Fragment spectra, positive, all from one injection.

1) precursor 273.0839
[137.046, int 100 C5H5N4O+ | 110.035, int 5 C4H4N3O+]
Annotation: Composition C10H9N8O2+; not identified further. Likely class: Imidazopyrimidines. It comes off at 6.8 min.

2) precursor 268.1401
[137.046, int 100 C5H5N4O+ | 136.062, int 31 C5H6N5+ | 132.102, int 12 C6H14NO2+ | 119.035, int 5 C5H3N4+ | 86.097, int 8 C5H12N+]
Annotation: Ion C11H18N5O3+, likely [M+H]+ of C11H17N5O3; structure open. It comes off at 7.2 min.

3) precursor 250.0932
[250.094, int 31 C10H12N5O3+ precursor | 136.062, int 100 C5H6N5+ | 119.036, int 5 C5H3N4+]
Annotation: Ion C10H12N5O3+, likely [M+H]+ of C10H11N5O3; structure open. It comes off at 4.7 min.
Chance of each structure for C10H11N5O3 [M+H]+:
- 0.10 Nc1ncnc2c1ncn2C1OC(CO)C=C1O
- 0.06 Nc1ncnc2c1ncn2C1C=C(O)C(CO)O1 (in silico)
- 0.03 Nc1ncnc2c1ncn2C1OC(CO)C2OC21
- 0.81 something else

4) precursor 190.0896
[190.090, int 88 C8H16NO2S+ precursor | 173.063, int 97 C8H13O2S+ loss of NH3 | 172.133, int 59 | 144.084, int 15 C7H14NS+ loss of CH2O2 | 129.105, int 9 | 116.071, int 27 C5H10NO2+ loss of C3H6S | 105.001, int 12 C3H5O2S+ loss of C5H11N | 101.043, int 100 C5H9S+ loss of C3H7NO2 | 98.061, int 7 C5H8NO+ loss of C3H8OS | 86.991, int 11 C3H3OS+ | 86.097, int 56 C5H12N+ | 76.022, int 11 C2H6NS+ | 74.006, int 6 C2H4NS+ | 70.066, int 9 C4H8N+ | 69.071, int 45 C5H9+ | 67.055, int 21 C5H7+ | 58.996, int 84 C2H3S+]
Annotation: Ion C8H16NO2S+, likely [M+H]+ of C8H15NO2S; structure open. Likely class: Carboxylic acids and derivatives. It comes off at 3.2 min.

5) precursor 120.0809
[120.081, int 100 C8H10N+ precursor | 105.046, int 2 | 103.055, int 48 C8H7+ loss of NH3 | 95.050, int 4 | 93.071, int 8 C7H9+ loss of HCN | 91.055, int 8 C7H7+ loss of CH3N | 77.039, int 2 C6H5+ loss of C2H5N | 53.039, int 2 C4H5+ loss of C4H5N]
Annotation: Composition C8H10N+; not identified further. It comes off at 6.5 min.

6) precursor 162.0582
[162.058, int 40 C6H12NO2S+ precursor | 145.032, int 80 C6H9O2S+ loss of NH3 | 120.081, int 5 | 116.053, int 31 C5H10NS+ loss of CH2O2 | 105.001, int 16 C3H5O2S+ loss of C3H7N | 99.027, int 19 C5H7S+ loss of CH5NO2 | 86.991, int 22 C3H3OS+ loss of C3H9NO | 76.022, int 11 C2H6NS+ loss of C4H6O2 | 73.011, int 22 C3H5S+ loss of C3H7NO2 | 58.996, int 59 C2H3S+ | 58.066, int 100 C3H8N+ | 55.019, int 10 C3H3O+]
Annotation: Ion C6H12NO2S+, likely [M+H]+ of C6H11NO2S; structure open. It comes off at 3.4 min.
Chance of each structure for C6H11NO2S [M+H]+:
- 0.36 CC1(C)NC(C(=O)O)CS1
- 0.16 2-ethyl-1,3-thiazolidine-4-carboxylic acid, CCC1NC(C(=O)O)CS1
- 0.48 something else

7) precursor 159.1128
[159.113, int 23 C7H15N2O2+ precursor | 114.055, int 26 C5H8NO2+ loss of C2H7N | 88.076, int 100 C4H10NO+ loss of C3H5NO | 72.045, int 65 C3H6NO+ loss of C4H9NO | 70.066, int 14 C4H8N+ loss of C3H7NO2 | 70.029, int 10 C3H4NO+ loss of C4H11NO]
Annotation: Ion C7H15N2O2+, likely [M+H]+ of C7H14N2O2; structure open. It comes off at 3.2 min.
Chance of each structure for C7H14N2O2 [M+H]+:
- 0.35 N-ethylmorpholine-4-carboxamide, CCNC(=O)N1CCOCC1
- 0.65 something else

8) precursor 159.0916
[159.092, int 100 C10H11N2+ precursor | 142.065, int 7 C10H8N+ loss of NH3 | 132.081, int 51 C9H10N+ loss of HCN | 130.065, int 16 C9H8N+ loss of CH3N | 117.058, int 16 C8H7N+• | 115.055, int 13 C9H7+ loss of CH4N2]
Annotation: Ion C10H11N2+, likely [M+H]+ of C10H10N2; structure open. It comes off at 8.1 min.
Chance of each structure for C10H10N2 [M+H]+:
- 0.15 1,2,3,4-tetrahydropyrrolo[2,3-b]indole, c1ccc2c3c([nH]c2c1)NCC3
- 0.85 something else

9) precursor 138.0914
[138.091, int 100 C8H12NO+ precursor | 121.089, int 42 C8H11N+• | 120.081, int 2 C8H10N+ loss of H2O | 79.055, int 4 C6H7+ loss of C2H5NO]
Annotation: Composition C8H12NO+; not identified further. It comes off at 3.4 min.
Chance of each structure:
- 0.09 2,4,6-Trimethylpyridine 1-oxide, Cc1cc(C)[n+]([O-])c(C)c1 as [M+H]+
- 0.05 1-hydroxy-2,4,5-trimethylpyridin-1-ium, Cc1cc(C)[n+](O)cc1C as [M]+
- 0.05 1-hydroxy-3,4,5-trimethylpyridin-1-ium, Cc1c[n+](O)cc(C)c1C as [M]+
- 0.81 something else

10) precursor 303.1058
[153.041, int 9 C5H5N4O2+ | 152.057, int 100 C5H6N5O+ | 135.030, int 10 C5H3N4O+ | 110.035, int 6 C4H4N3O+]
Annotation: Composition C10H11N10O2+; not identified further. It comes off at 8.6 min.

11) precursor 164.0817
[123.056, int 100 C6H7N2O+ loss of C2H3N | 96.045, int 5 C5H6NO+ loss of C3H4N2 | 80.050, int 20 C5H6N+ loss of C3H4N2O]
Annotation: Composition C8H10N3O+; not identified further. It comes off at 4.3 min.

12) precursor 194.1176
[194.118, int 11 C11H16NO2+ precursor | 148.112, int 4 C10H14N+ loss of CH2O2 | 107.050, int 100 C7H7O+ loss of C4H9NO | 88.076, int 34 C4H10NO+]
Annotation: Ion C11H16NO2+, likely [M+H]+ of C11H15NO2; structure open. It comes off at 3.2 min.
Chance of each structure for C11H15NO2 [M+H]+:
- 0.14 2-(morpholin-4-ylmethyl)phenol, Oc1ccccc1CN1CCOCC1
- 0.86 something else

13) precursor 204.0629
[204.063, int 100 C9H11NNaO3+ precursor | 170.046, int 13 | 168.065, int 18 C8H10NO3+ loss of CHNa | 145.049, int 17 C7H8NNaO+• | 144.066, int 19 C6H10NO3+ loss of C3HNa | 138.055, int 69 C7H8NO2+ loss of C2H3NaO | 126.055, int 31 C6H8NO2+ loss of C3H3NaO | 126.027, int 12 | 124.040, int 21 C6H6NO2+ loss of C3H5NaO | 96.045, int 17 C5H6NO+ | 85.029, int 51 C4H5O2+ | 84.045, int 21 C4H6NO+]
Annotation: Composition C9H11NNaO3+; not identified further. Another ion of the same compound would help confirm this. It comes off at 9.4 min.

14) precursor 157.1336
[157.133, int 100 C8H17N2O+ precursor | 100.113, int 9 C6H14N+ loss of C2H3NO | 83.086, int 16 C6H11+ loss of C2H6N2O | 75.056, int 58 C2H7N2O+ loss of C6H10 | 59.069, int 8 | 58.066, int 17 C3H8N+ loss of C5H9NO | 58.030, int 5 C2H4NO+ loss of C6H13N | 55.055, int 23 C4H7+]
Annotation: Ion C8H17N2O+, likely [M+H]+ of C8H16N2O; structure open. It comes off at 3.2 min.
Chance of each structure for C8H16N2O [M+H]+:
- 0.36 1-cyclohexyl-3-methylurea, CNC(=O)NC1CCCCC1
- 0.64 something else

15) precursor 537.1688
[269.088, int 33 | 137.046, int 100 C5H5N4O+ | 110.035, int 4 C4H4N3O+]
Annotation: Composition C20H25N8O10+; not identified further. It comes off at 7.5 min.
Chance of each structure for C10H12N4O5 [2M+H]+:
- 0.30 Inosine, O=c1nc[nH]c2c1ncn2C1OC(CO)C(O)C1O
- 0.04 2-(hydroxymethyl)-5-(7H-purin-6-yloxy)oxolane-3,4-diol, OCC1OC(Oc2ncnc3nc[nH]c23)C(O)C1O
- 0.66 something else

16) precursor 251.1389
[251.139, int 33 C13H19N2O3+ precursor | 234.113, int 100 C13H16NO3+ loss of NH3 | 216.919, int 4 | 205.134, int 16 C12H17N2O+ loss of CH2O2 | 188.107, int 40 C12H14NO+ loss of CH5NO2 | 160.112, int 7 C11H14N+ loss of C2H5NO3 | 145.088, int 11 C10H11N+• | 144.081, int 5 C10H10N+ | 132.081, int 7 C9H10N+ | 130.050, int 55 C5H8NO3+ | 105.070, int 5 C8H9+ | 85.029, int 8 C4H5O2+ | 84.045, int 5 C4H6NO+ | 59.050, int 9 C3H7O+]
Annotation: Ion C13H19N2O3+, likely [M+H]+ of C13H18N2O3; structure open. It comes off at 3.3 min.
Chance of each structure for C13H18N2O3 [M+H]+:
- 0.15 Cc1cccc(C)c1NC(CCC(N)=O)C(=O)O (in silico)
- 0.07 5-amino-5-oxo-2-(2-phenylethylamino)pentanoic acid, NC(=O)CCC(NCCc1ccccc1)C(=O)O
- 0.78 something else

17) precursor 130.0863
[130.087, int 100 C6H12NO2+ precursor | 113.084, int 29 | 112.076, int 17 C6H10NO+ loss of H2O | 84.082, int 59 C5H10N+ loss of CH2O2 | 77.099, int 10 | 70.066, int 21 C4H8N+ loss of C2H4O2 | 60.045, int 16 C2H6NO+ loss of C4H6O | 56.954, int 11 | 55.055, int 11 C4H7+ loss of C2H5NO2]
Annotation: Composition C6H12NO2+; not identified further. It comes off at 4.7 min.

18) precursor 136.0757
[136.076, int 44 C8H10NO+ precursor | 119.049, int 34 C8H7O+ loss of NH3 | 107.050, int 8 C7H7O+ loss of CH3N | 91.055, int 100 C7H7+ loss of CH3NO]
Annotation: Composition C8H10NO+; not identified further. It comes off at 9.3 min.

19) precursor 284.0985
[153.041, int 9 C5H5N4O2+ | 152.057, int 100 C5H6N5O+ | 135.030, int 10 C5H3N4O+ | 110.035, int 6 C4H4N3O+]
Annotation: Ion C10H14N5O5+, likely [M+H]+ of C10H13N5O5; structure open. It comes off at 8.8 min.
Chance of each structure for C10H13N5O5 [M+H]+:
- 0.43 Guanosine, Nc1nc2c(ncn2C2OC(CO)C(O)C2O)c(=O)[nH]1
- 0.57 something else

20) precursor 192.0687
[174.149, int 8 | 174.059, int 9 | 150.058, int 72 C5H12NO2S+ loss of C2H2O | 146.064, int 32 C6H12NOS+ loss of CH2O2 | 144.066, int 100 C6H10NO3+ loss of CH4S | 140.842, int 6 | 133.836, int 7 | 133.032, int 26 C5H9O2S+ loss of C2H5NO | 104.053, int 83 C4H10NS+ loss of C3H4O3 | 98.061, int 56 C5H8NO+ loss of C2H6O2S | 68.050, int 8 | 61.011, int 41 C2H5S+ | 56.050, int 56 C3H6N+]
Annotation: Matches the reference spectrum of N-acetyl-dl-methionine. Formula C7H13NO3S, ion [M+H]+, structure CC(=O)NC(CCSC)C(=O)O. The spectrum does not separate it from CCCC(=O)NC(CS)C(=O)O. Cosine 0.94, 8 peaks. It comes off at 3.9 min.

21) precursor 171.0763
[130.050, int 100 C5H8NO3+ loss of C2H3N | 126.092, int 4 | 125.108, int 23 | 108.081, int 11 | 89.071, int 14 C3H9N2O+ loss of C4H2O2 | 84.045, int 88 C4H6NO+ loss of C3H5NO2 | 83.086, int 4 C6H11+ loss of CN2O3 | 72.045, int 15 C3H6NO+ loss of C4H5NO2 | 56.050, int 5 C3H6N+ | 55.055, int 7 C4H7+]
Annotation: Composition C7H11N2O3+; not identified further. It comes off at 7.6 min.

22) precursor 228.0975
[228.100, int 5 C9H14N3O4+ precursor | 182.092, int 5 C8H12N3O2+ loss of CH2O2 | 156.077, int 5 C6H10N3O2+ loss of C3H4O2 | 112.051, int 100 C4H6N3O+ | 110.072, int 6 C5H8N3+ | 95.025, int 8 C4H3N2O+]
Annotation: Ion C9H14N3O4+, likely [M+H]+ of C9H13N3O4; structure open. Likely class: Pyrimidine nucleosides. It comes off at 7.0 min.
Chance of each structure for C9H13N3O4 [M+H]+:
- 0.38 Deoxycytidine, N=c1ccn(C2CC(O)C(CO)O2)c(O)n1
- 0.04 Nc1ccn(C2COC(CO)CO2)c(=O)n1
- 0.58 something else

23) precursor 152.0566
[152.057, int 100 C5H6N5O+ precursor | 135.030, int 13 C5H3N4O+ loss of NH3 | 128.046, int 3 | 110.035, int 12 C4H4N3O+ loss of CH2N2 | 107.035, int 2 C4H3N4+ loss of CH3NO | 106.049, int 5 | 82.040, int 2 C3H4N3+ loss of C2H2N2O | 80.025, int 1 C3H2N3+ loss of C2H4N2O | 63.007, int 3 | 56.050, int 5 C3H6N+ loss of C2N4O | 55.030, int 3 C2H3N2+ loss of C3H3N3O]
Annotation: Composition C5H6N5O+; not identified further. It comes off at 8.3 min.

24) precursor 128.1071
[128.107, int 100 C7H14NO+ precursor | 86.097, int 49 C5H12N+ loss of C2H2O | 84.081, int 3 C5H10N+ loss of C2H4O | 83.086, int 3 C6H11+ loss of CH3NO | 82.066, int 2 C5H8N+ loss of C2H6O | 76.000, int 2 | 55.055, int 3 C4H7+ loss of C3H7NO]
Annotation: Composition C7H14NO+; not identified further. It comes off at 3.2 min.

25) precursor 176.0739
[176.074, int 55 C7H14NO2S+ precursor | 159.047, int 100 C7H11O2S+ loss of NH3 | 130.069, int 25 C6H12NS+ loss of CH2O2 | 113.042, int 7 C6H9S+ loss of CH5NO2 | 105.001, int 11 | 87.027, int 73 C4H7S+ loss of C3H7NO2 | 86.991, int 16 C3H3OS+ loss of C4H11NO | 85.011, int 7 | 76.022, int 8 | 74.007, int 5 C2H4NS+ | 72.081, int 77 | 58.996, int 46 C2H3S+ | 55.055, int 11 C4H7+ | 55.019, int 5 | 53.039, int 4]
Annotation: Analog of S-allyl-L-cysteine (C=CCSCC(N)C(=O)O); mass difference +14.0157, +CH2. Likely C7H13NO2S, observed as [M+H]+. The link is tentative. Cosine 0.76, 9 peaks. It comes off at 3.3 min.

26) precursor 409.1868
[217.863, int 6 | 205.097, int 100 C11H13N2O2+ | 188.071, int 87 C11H10NO2+ | 146.060, int 16 C9H8NO+ | 144.081, int 6 C10H10N+ | 143.073, int 6 | 132.081, int 5 C9H10N+ | 118.065, int 38 C8H8N+]
Annotation: Composition C22H25N4O4+; not identified further. It comes off at 8.1 min.

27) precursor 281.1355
[213.782, int 22 | 153.040, int 7 C5H5N4O2+ | 152.057, int 100 C5H6N5O+ | 135.030, int 5 C5H3N4O+ | 130.087, int 38 C6H12NO2+ | 84.081, int 30 C5H10N+]
Annotation: Ion C11H17N6O3+, likely [M+H]+ of C11H16N6O3; structure open. It comes off at 8.7 min.

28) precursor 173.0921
[173.092, int 23 C7H13N2O3+ precursor | 70.066, int 100 C4H8N+]
Annotation: Ion C7H13N2O3+, likely [M+H]+ of C7H12N2O3; structure open. It comes off at 9.5 min.
Chance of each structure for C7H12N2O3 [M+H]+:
- 0.24 H-pro-gly-oh, O=C(O)CNC(=O)C1CCCN1
- 0.16 Glycyl-L-proline, NCC(=O)N1CCCC1C(=O)O
- 0.60 something else

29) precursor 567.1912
[284.099, int 55 | 211.049, int 22 | 153.041, int 12 C5H5N4O2+ | 152.057, int 100 C5H6N5O+ | 135.030, int 14 C5H3N4O+ | 110.036, int 6 C4H4N3O+]
Annotation: Composition C20H27N10O10+; not identified further. Likely class: Purine nucleosides. It comes off at 9.0 min.

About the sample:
Organism or sample type: Mus musculus
Instrument: Thermo Q Exactive HF hybrid Orbitrap
Preparation in this study: Retinas (six pooled per replicate) bead-homogenized, extracted with 80% methanol, dried, reconstituted in water; HILIC (SeQuant ZIC-pHILIC) LC-MS/MS on Q Exactive HF Orbitrap.
This injection: extract: 80% methanol; time: postnatal day 10; health: hyperglycemia-associated retinopathy (phase I ROP model); treatment: streptozotocin 50 mg/kg/day i.p. P1-P9; method: HILIC; SeQuant ZIC-pHILIC (150 x 2.1mm, 5um); material: Retina; strain: C57BL/6J
Title: Postnatal hyperglycemia alters amino acid profile in retinas
Accession: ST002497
